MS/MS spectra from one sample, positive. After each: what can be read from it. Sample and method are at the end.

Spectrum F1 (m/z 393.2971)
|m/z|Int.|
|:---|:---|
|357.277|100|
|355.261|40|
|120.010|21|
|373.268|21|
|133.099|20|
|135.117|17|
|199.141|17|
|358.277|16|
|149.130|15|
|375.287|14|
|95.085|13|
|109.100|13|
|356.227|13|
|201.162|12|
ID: The ion is C24H41O4+. Likely class: Steroids and steroid derivatives. Estimated probability 0.98. Retention 384 s.
Structure candidates for C24H40O4 [M+H]+, most likely first: Hyodeoxycholic acid, CC(CCC(=O)O)C1CCC2C3CC(O)C4CC(O)CCC4(C)C3CCC12C, p=0.06; Deoxycholic acid, CC(CCC(=O)O)C1CCC2C3CCC4CC(O)CCC4(C)C3CC(O)C12C, p=0.04; not listed, p=0.90
Peak formulas, by exact mass: 95.085 C7H11+; 109.100 C8H13+; 133.099 C10H13+; 149.130 C11H17+; 201.162 C15H21+; 357.277 C24H37O2+; 375.287 C24H39O3+

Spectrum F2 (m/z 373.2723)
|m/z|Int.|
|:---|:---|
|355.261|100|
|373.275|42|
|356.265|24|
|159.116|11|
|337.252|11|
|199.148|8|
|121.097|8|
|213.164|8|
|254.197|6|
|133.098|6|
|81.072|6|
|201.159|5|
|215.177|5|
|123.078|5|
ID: The ion is C24H37O3+. Likely class: Steroids and steroid derivatives. Estimated probability 1.00. Retention 385 s.
Peak formulas, by exact mass: 123.078 C8H11O+; 159.116 C12H15+; 215.177 C16H23+; 337.252 C24H33O+; 355.261 C24H35O2+

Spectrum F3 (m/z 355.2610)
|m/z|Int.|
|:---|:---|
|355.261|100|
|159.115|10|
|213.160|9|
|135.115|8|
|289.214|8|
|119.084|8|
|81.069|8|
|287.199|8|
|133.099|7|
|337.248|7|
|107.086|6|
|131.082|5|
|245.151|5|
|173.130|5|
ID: The ion is C24H35O2+. Estimated probability 0.99. Retention 389 s.
Peak formulas, by exact mass: 81.069 C6H9+; 119.084 C9H11+; 133.099 C10H13+; 135.115 C10H15+; 159.115 C12H15+; 173.130 C13H17+; 213.160 C16H21+; 245.151 C16H21O2+; 287.199 C19H27O2+; 289.214 C19H29O2+; 337.248 C24H33O+; 355.261 precursor

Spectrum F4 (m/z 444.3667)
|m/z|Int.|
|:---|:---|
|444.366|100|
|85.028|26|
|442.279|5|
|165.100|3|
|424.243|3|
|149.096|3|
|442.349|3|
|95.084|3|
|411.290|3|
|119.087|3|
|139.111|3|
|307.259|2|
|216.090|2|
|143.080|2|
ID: Lipid: CAR 18:0;O (C25H49NO5, [M+H]+). Retention 390 s.
Peak formulas, by exact mass: 85.028 C4H5O2+; 95.084 C7H11+; 139.111 C9H15O+; 444.366 precursor

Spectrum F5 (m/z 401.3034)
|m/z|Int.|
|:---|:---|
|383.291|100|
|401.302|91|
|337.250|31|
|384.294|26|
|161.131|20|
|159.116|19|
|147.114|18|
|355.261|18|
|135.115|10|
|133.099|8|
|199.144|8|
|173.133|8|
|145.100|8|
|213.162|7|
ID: The ion is C26H41O3+. Likely class: Steroids and steroid derivatives. Estimated probability 1.00. Retention 391 s.
Peak formulas, by exact mass: 133.099 C10H13+; 135.115 C10H15+; 145.100 C11H13+; 147.114 C11H15+; 159.116 C12H15+; 161.131 C12H17+; 213.162 C16H21+; 337.250 C24H33O+; 355.261 C24H35O2+; 383.291 C26H39O2+; 401.302 precursor

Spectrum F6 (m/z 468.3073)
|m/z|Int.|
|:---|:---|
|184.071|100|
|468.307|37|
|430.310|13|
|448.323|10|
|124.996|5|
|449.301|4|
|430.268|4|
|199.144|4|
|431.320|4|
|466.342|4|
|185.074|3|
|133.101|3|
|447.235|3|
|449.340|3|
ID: The ion is C22H47NO7P+. Likely class: Glycerophospholipids. Estimated probability 0.96. Retention 391 s.
Peak formulas, by exact mass: 184.071 C5H15NO4P+; 468.307 precursor

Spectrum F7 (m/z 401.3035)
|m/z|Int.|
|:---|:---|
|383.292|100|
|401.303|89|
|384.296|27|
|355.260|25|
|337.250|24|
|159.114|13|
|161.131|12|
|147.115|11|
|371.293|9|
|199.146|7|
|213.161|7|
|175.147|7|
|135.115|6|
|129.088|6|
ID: The ion is C26H41O3+. Likely class: Steroids and steroid derivatives. Estimated probability 1.00. Retention 392 s.
Peak formulas, by exact mass: 135.115 C10H15+; 147.115 C11H15+; 159.114 C12H15+; 161.131 C12H17+; 175.147 C13H19+; 199.146 C15H19+; 213.161 C16H21+; 337.250 C24H33O+; 355.260 C24H35O2+; 371.293 C25H39O2+; 383.292 C26H39O2+; 401.303 precursor

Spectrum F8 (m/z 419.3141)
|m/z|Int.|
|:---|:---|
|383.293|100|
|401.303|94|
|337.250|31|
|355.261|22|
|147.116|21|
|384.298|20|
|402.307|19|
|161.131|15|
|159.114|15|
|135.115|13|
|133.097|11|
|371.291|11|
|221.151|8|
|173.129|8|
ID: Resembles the [M+H]+ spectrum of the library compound (CC(CCC(=O)OCCCO)C1CCC2C3C(=O)CC4CC(O)CCC4(C)C3CCC12C, m/z 449.3262); the precursor differs by -CH2O. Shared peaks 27, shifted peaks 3. That gives C26H42O4 ([M+H]+). Treat the relationship as a lead only. Retention 392 s.
Peak formulas, by exact mass: 135.115 C10H15+; 147.116 C11H15+; 159.114 C12H15+; 161.131 C12H17+; 173.129 C13H17+; 383.293 C26H39O2+; 401.303 C26H41O3+

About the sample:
Organism or sample type: Mus musculus
MS platform: maXis
Preparation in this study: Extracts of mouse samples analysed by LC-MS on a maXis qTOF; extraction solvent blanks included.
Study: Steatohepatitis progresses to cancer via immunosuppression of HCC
Keywords: HCC, NAFLD, NASH
Accession: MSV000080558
